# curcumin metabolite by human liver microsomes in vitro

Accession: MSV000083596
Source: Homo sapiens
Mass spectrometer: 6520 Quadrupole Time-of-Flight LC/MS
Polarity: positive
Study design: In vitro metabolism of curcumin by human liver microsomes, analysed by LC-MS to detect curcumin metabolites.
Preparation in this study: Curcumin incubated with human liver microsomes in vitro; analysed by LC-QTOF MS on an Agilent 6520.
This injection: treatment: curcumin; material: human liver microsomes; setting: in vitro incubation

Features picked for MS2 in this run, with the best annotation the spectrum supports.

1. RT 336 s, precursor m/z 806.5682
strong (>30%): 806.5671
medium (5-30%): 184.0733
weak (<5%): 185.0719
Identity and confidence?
Lipid: PC 38:6 (C46H80NO8P, [M+H]+).

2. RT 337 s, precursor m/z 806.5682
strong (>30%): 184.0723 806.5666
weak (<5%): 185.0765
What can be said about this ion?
Level 3: PC 38:6 | C46H80NO8P | [M+H]+.

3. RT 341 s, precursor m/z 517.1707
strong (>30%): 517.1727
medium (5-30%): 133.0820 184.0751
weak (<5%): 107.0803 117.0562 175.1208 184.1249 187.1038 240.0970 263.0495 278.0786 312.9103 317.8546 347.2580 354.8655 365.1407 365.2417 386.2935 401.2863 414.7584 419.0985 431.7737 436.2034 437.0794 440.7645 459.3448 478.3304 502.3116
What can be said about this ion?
Not annotated.

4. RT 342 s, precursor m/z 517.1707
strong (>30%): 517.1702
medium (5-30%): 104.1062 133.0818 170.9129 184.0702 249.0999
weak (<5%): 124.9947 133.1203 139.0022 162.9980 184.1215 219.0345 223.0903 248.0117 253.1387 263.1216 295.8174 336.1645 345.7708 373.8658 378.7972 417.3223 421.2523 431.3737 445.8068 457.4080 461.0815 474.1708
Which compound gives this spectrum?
Unknown.

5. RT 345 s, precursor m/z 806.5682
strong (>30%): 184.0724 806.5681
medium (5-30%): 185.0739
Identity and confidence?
phosphatidylcholine; PC 38:6; C46H80NO8P; [M+H]+.

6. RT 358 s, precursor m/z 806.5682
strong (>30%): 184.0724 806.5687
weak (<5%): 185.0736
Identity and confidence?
Level 3: PC 38:6 | C46H80NO8P | [M+H]+.

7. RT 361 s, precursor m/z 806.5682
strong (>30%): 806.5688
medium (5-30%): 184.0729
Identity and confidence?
C46H81NO8P+; most likely C46H80NO8P as [M+H]+. No structure assigned. Class: Glycerophospholipids. (p = 0.94)

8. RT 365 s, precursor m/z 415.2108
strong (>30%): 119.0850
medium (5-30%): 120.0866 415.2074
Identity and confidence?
Not annotated.

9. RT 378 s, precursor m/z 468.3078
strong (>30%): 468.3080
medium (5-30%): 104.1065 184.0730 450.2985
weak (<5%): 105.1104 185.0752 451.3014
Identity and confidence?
Fragments are those of a lysophosphatidylcholine. Mass fits LPC 14:0, C22H46NO7P, as [M+H]+.
Fragment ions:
  468.3080 precursor
  450.2985 C22H45NO6P+ (H2O lost)
  104.1065 C5H14NO+

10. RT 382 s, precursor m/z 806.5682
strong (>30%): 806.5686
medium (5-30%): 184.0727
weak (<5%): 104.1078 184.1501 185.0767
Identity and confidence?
Lipid: PC 38:6 (C46H80NO8P, [M+H]+).

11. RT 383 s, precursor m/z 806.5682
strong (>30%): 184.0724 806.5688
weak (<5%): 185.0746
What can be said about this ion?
[M+H]+ of PC 38:6, C46H80NO8P (rule-based lipid annotation).

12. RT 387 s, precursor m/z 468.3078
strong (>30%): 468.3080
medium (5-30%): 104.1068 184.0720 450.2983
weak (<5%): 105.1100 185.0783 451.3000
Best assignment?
Fragments are those of a lysophosphatidylcholine. Mass fits LPC 14:0, C22H46NO7P, as [M+H]+.
Fragment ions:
  468.3080 precursor
  450.2983 C22H45NO6P+ (H2O lost)
  104.1068 C5H14NO+

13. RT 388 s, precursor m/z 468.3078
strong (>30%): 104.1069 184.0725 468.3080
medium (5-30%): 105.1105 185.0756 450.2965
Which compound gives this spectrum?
Fragments are those of a lysophosphatidylcholine. Mass fits LPC 14:0, C22H46NO7P, as [M+H]+.
Fragment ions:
  468.3080 precursor
  450.2965 C22H45NO6P+ (H2O lost)
  104.1069 C5H14NO+

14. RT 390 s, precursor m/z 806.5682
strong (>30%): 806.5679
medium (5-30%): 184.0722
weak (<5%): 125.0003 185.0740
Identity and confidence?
C46H81NO8P+; most likely C46H80NO8P as [M+H]+. No structure assigned. Class: Glycerophospholipids. (p = 0.94).
Fragment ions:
  806.5679 precursor
  125.0003 C2H6O4P+

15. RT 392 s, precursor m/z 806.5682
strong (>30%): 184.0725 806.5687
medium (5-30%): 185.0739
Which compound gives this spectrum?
PC 38:6, C46H80NO8P, [M+H]+; phosphatidylcholine by its class-specific fragments.

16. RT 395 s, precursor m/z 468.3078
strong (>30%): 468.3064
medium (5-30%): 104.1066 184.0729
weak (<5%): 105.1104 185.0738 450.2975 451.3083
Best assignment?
Level 3: LPC 14:0 | C22H46NO7P | [M+H]+.
Fragment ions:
  468.3064 precursor
  450.2975 C22H45NO6P+ (H2O lost)
  104.1066 C5H14NO+

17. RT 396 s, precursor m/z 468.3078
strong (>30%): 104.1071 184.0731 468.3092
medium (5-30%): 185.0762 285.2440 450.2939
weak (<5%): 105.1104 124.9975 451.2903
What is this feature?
Lipid: LPC 14:0 (C22H46NO7P, [M+H]+).
Fragment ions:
  468.3092 precursor
  450.2939 C22H45NO6P+ (H2O lost)
  104.1071 C5H14NO+

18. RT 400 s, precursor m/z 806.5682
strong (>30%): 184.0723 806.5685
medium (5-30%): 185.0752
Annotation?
Fragments are those of a phosphatidylcholine. Mass fits PC 38:6, C46H80NO8P, as [M+H]+. Only the total of carbons and double bonds is known.

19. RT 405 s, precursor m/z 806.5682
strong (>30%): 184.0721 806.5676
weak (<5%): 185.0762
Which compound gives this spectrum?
Level 3: PC 38:6 | C46H80NO8P | [M+H]+.

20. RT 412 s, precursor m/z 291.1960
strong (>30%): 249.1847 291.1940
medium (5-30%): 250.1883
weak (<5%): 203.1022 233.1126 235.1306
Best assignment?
C18H27O3+; most likely C18H26O3 as [M+H]+. No structure assigned. (p = 0.90).
Fragment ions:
  291.1940 precursor
  249.1847 C16H25O2+ (C2H2O lost)
Ranked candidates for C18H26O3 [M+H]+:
  Octinoxate, CCCCC(CC)COC(=O)C=Cc1ccc(OC)cc1, p=28%
  COc1cc(C)c(OC(C)=O)c2c1C(C)CCC2C(C)C, p=7%
  none of these, p=65%
